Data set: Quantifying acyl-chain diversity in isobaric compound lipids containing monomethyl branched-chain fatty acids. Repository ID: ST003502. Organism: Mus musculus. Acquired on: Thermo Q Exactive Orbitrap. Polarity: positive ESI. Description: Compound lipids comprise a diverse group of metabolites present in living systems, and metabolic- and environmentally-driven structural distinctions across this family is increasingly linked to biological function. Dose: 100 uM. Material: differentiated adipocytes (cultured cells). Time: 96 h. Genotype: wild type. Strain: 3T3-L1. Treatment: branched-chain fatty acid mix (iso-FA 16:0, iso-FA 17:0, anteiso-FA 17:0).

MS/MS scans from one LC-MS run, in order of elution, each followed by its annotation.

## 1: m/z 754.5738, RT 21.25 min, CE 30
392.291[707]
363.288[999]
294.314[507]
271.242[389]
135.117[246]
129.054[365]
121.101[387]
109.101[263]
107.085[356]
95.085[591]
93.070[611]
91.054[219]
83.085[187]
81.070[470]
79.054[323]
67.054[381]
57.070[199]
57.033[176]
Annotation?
Ion formula C43H81NO7P+; adduct and structure open. Likely class: Glycerophospholipids. Confidence 0.99.
Fragment ions: 57.033 = C3H5O+; 57.070 = C4H9+; 67.054 = C5H7+; 79.054 = C6H7+; 81.070 = C6H9+; 83.085 = C6H11+; 91.054 = C7H7+; 93.070 = C7H9+; 95.085 = C7H11+; 107.085 = C8H11+; 109.101 = C8H13+; 121.101 = C9H13+; 129.054 = C6H9O3+; 135.117 = C10H15+; 271.242 = C20H31+; 294.314 = C20H40N+; 363.288 = C23H39O3+; 392.291 = C20H43NO4P+

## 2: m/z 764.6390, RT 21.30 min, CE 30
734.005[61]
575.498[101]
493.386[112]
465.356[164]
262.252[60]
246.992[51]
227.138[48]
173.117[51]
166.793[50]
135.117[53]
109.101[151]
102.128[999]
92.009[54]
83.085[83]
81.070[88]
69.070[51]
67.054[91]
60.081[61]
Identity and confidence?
Ion formula C46H86NO7+; adduct and structure open. Likely class: Glycerolipids. Confidence 0.94.
Fragment ions: 67.054 = C5H7+; 69.070 = C5H9+; 81.070 = C6H9+; 83.085 = C6H11+; 109.101 = C8H13+; 135.117 = C10H15+; 173.117 = C9H17O3+; 262.252 = C18H32N+; 465.356 = C28H49O5+

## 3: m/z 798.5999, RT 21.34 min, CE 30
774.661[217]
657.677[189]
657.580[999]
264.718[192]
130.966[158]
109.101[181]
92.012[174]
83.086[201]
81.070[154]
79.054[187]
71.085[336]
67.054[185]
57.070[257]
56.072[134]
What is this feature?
phosphatidylethanolamine; PE 40:3; C45H84NO8P; [M+H]+. Only the total of carbons and double bonds is known.
Fragment ions: 57.070 = C4H9+; 67.054 = C5H7+; 71.085 = C5H11+; 79.054 = C6H7+; 81.070 = C6H9+; 83.086 = C6H11+; 109.101 = C8H13+; 657.580 = C43H77O4+ (C2H8NO4P lost)

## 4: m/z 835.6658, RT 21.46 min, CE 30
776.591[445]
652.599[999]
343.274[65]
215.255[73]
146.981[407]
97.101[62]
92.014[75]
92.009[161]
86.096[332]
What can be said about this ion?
Lipid SM 42:2;O2 (C47H93N2O6P, [M+Na]+); chains and positions are not fixed. Confidence 0.94.
Fragment ions: 86.096 = C5H12N+; 97.101 = C7H13+; 146.981 = C2H5NaO4P+; 343.274 = C22H35N2O+; 776.591 = C44H84NNaO6P+ (C3H9N lost)

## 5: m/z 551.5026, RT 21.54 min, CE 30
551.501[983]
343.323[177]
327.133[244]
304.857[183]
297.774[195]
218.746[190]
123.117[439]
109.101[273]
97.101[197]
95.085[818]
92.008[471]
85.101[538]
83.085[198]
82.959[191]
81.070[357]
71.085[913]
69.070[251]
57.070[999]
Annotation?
Ion formula C35H67O4+; adduct and structure open. Likely class: Glycerolipids. Confidence 1.00.
Fragment ions: 57.070 = C4H9+; 69.070 = C5H9+; 71.085 = C5H11+; 81.070 = C6H9+; 83.085 = C6H11+; 85.101 = C6H13+; 95.085 = C7H11+; 97.101 = C7H13+; 109.101 = C8H13+; 123.117 = C9H15+; 551.501 = C35H67O4+ (precursor)
